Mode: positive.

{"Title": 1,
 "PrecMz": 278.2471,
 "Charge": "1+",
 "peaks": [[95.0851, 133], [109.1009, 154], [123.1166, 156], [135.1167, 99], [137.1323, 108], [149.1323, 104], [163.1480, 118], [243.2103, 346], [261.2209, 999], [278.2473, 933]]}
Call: Composition C18H32NO+; not identified further. Confidence 0.98. Retention time: 446 s.
Assigned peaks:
m/z 95.0851 C7H11+
m/z 109.1009 C8H13+
m/z 123.1166 C9H15+
m/z 135.1167 C10H15+
m/z 137.1323 C10H17+
m/z 149.1323 C11H17+
m/z 163.1480 C12H19+
m/z 243.2103 C18H27+ (H2O + NH3 lost)
m/z 261.2209 C18H29O+ (NH3 lost)
m/z 278.2473 precursor

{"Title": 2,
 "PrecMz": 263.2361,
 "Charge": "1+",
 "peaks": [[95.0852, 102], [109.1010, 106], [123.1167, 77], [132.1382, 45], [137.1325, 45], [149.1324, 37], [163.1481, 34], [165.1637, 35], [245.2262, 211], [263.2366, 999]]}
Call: Composition C18H31O+; not identified further. Confidence 1.00. Retention time: 501 s.
Assigned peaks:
m/z 95.0852 C7H11+
m/z 109.1010 C8H13+
m/z 123.1167 C9H15+
m/z 137.1325 C10H17+
m/z 149.1324 C11H17+
m/z 163.1481 C12H19+
m/z 165.1637 C12H21+ (C6H10O lost)
m/z 245.2262 C18H29+ (H2O lost)
m/z 263.2366 precursor

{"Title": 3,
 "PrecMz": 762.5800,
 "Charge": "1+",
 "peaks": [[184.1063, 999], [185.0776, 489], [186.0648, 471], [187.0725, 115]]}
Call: No confident match or formula. Retention time: 1142 s.

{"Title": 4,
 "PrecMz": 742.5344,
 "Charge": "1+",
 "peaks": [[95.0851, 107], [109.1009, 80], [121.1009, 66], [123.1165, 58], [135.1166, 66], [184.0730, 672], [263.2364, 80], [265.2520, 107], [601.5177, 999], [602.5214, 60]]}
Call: Composition C41H77NO8P+; not identified further. Confidence 1.00. Retention time: 1179 s.
Assigned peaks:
m/z 95.0851 C7H11+
m/z 109.1009 C8H13+
m/z 121.1009 C9H13+
m/z 123.1165 C9H15+
m/z 135.1166 C10H15+
m/z 184.0730 C5H15NO4P+
m/z 263.2364 C18H31O+
m/z 265.2520 C18H33O+
m/z 601.5177 C39H69O4+

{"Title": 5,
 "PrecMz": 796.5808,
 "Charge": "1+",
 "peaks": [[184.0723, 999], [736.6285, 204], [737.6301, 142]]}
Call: Composition C45H83NO8P+; not identified further. Confidence 0.99. Retention time: 1185 s.
Assigned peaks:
m/z 184.0723 C5H15NO4P+

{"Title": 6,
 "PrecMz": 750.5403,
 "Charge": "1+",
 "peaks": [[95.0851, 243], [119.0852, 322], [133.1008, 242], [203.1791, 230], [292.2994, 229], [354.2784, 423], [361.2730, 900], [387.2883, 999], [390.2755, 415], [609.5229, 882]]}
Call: C43H77NO7P+; most likely C43H76NO7P as [M+H]+. No structure assigned. Class: Glycerophospholipids. Confidence 0.99. Retention time: 1204 s.
Assigned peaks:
m/z 95.0851 C7H11+
m/z 119.0852 C9H11+
m/z 133.1008 C10H13+
m/z 203.1791 C15H23+
m/z 292.2994 C20H38N+
m/z 354.2784 C24H36NO+
m/z 361.2730 C23H37O3+
m/z 387.2883 C25H39O3+
m/z 390.2755 C20H41NO4P+
m/z 609.5229 C41H69O3+

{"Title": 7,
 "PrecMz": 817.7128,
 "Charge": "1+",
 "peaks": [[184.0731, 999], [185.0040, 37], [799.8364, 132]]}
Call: Fragments are those of a sphingomyelin. Mass fits SM 42:0;O2, C47H97N2O6P, as [M+H]+. Retention time: 1475 s.
Assigned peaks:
m/z 184.0731 C5H15NO4P+

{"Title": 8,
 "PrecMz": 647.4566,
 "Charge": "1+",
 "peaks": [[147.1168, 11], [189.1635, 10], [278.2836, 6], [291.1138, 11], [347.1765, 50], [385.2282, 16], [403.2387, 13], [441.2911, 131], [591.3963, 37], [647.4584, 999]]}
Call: C42H64O3P+; most likely C42H63O3P as [M+H]+. No structure assigned. Class: Benzene and substituted derivatives. Confidence 0.96. Retention time: 1487 s.
Assigned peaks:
m/z 147.1168 C11H15+
m/z 189.1635 C14H21+
m/z 291.1138 C16H20O3P+
m/z 347.1765 C20H28O3P+
m/z 403.2387 C24H36O3P+
m/z 591.3963 C38H56O3P+ (C4H8 lost)
m/z 647.4584 precursor
Candidates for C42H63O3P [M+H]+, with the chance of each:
Irgafos 168, CC(C)(C)c1ccc(OP(Oc2ccc(C(C)(C)C)cc2C(C)(C)C)Oc2ccc(C(C)(C)C)cc2C(C)(C)C)c(C(C)(C)C)c1 0.42
tris(3,5-ditert-butylphenyl) phosphite, CC(C)(C)c1cc(OP(Oc2cc(C(C)(C)C)cc(C(C)(C)C)c2)Oc2cc(C(C)(C)C)cc(C(C)(C)C)c2)cc(C(C)(C)C)c1 0.03
not listed 0.55

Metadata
Source: Homo sapiens
Acquired on: LTQ Velos ETD
Study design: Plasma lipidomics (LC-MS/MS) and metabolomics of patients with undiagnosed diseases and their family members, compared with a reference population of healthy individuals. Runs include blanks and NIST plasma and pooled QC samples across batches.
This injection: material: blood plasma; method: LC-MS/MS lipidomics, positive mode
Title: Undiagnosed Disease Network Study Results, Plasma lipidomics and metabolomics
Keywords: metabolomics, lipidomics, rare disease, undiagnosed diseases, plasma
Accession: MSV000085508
